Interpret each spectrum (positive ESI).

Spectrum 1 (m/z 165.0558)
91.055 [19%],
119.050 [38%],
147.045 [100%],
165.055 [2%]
Composition C9H9O3+; not identified further. It comes off at 238 s.
Annotated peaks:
  91.055: C7H7+ loss of C2H2O3
  119.050: C8H7O+ loss of CH2O2
  147.045: C9H7O2+ loss of H2O
  165.055: C9H9O3+ precursor

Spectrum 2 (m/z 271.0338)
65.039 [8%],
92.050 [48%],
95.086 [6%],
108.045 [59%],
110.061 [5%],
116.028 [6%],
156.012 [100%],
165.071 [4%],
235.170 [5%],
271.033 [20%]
Putatively sulfamethizole (C9H10N4O2S2, [M+H]+): Cc1nnc(NS(=O)(=O)c2ccc(N)cc2)s1. (Benzenoids / Benzene and substituted derivatives). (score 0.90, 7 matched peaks). It comes off at 241 s.
Annotated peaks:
  65.039: C5H5+
  92.050: C6H6N+ from *c1ccc(N)cc1
  108.045: C6H6NO+
  110.061: C6H8NO+
  116.028: C3H6N3S+
  156.012: C6H6NO2S+ from *S(=O)(=O)c1ccc(N)cc1
  271.033: C9H11N4O2S2+ precursor

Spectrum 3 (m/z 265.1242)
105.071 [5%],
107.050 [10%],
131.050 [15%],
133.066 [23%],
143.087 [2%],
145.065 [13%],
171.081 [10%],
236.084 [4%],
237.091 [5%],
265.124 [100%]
Composition C18H17O2+; not identified further. It comes off at 243 s.
Annotated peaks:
  105.071: C8H9+
  107.050: C7H7O+
  131.050: C9H7O+
  133.066: C9H9O+
  143.087: C11H11+
  145.065: C10H9O+
  171.081: C12H11O+ loss of C6H6O
  236.084: C16H12O2+•
  237.091: C16H13O2+ loss of C2H4
  265.124: C18H17O2+ precursor

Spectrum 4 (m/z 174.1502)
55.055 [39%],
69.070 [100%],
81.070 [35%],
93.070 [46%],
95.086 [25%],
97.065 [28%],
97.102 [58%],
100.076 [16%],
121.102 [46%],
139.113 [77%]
Composition C9H20NO2+; not identified further. It comes off at 247 s.
Annotated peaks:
  55.055: C4H7+
  69.070: C5H9+
  81.070: C6H9+ loss of C3H11NO2
  93.070: C7H9+ loss of C2H11NO2
  95.086: C7H11+ loss of C2H9NO2
  97.065: C6H9O+ loss of C3H11NO
  97.102: C7H13+ loss of C2H7NO2
  100.076: C5H10NO+ loss of C4H10O
  121.102: C9H13+ loss of 2 H2O + NH3
  139.113: C9H15O+ loss of H2O + NH3

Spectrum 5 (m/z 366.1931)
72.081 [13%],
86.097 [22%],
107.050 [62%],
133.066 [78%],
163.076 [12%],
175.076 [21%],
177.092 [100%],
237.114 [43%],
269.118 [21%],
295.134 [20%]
Composition C19H28NO6+; not identified further. It comes off at 248 s.
Annotated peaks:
  107.050: C7H7O+
  133.066: C9H9O+
  163.076: C10H11O2+
  175.076: C11H11O2+
  177.092: C11H13O2+
  237.114: C13H17O4+
  269.118: C17H17O3+ loss of C2H11NO3
  295.134: C19H19O3+ loss of H9NO3

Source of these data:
Organism: Mus musculus
Instrument: Q Exactive
Study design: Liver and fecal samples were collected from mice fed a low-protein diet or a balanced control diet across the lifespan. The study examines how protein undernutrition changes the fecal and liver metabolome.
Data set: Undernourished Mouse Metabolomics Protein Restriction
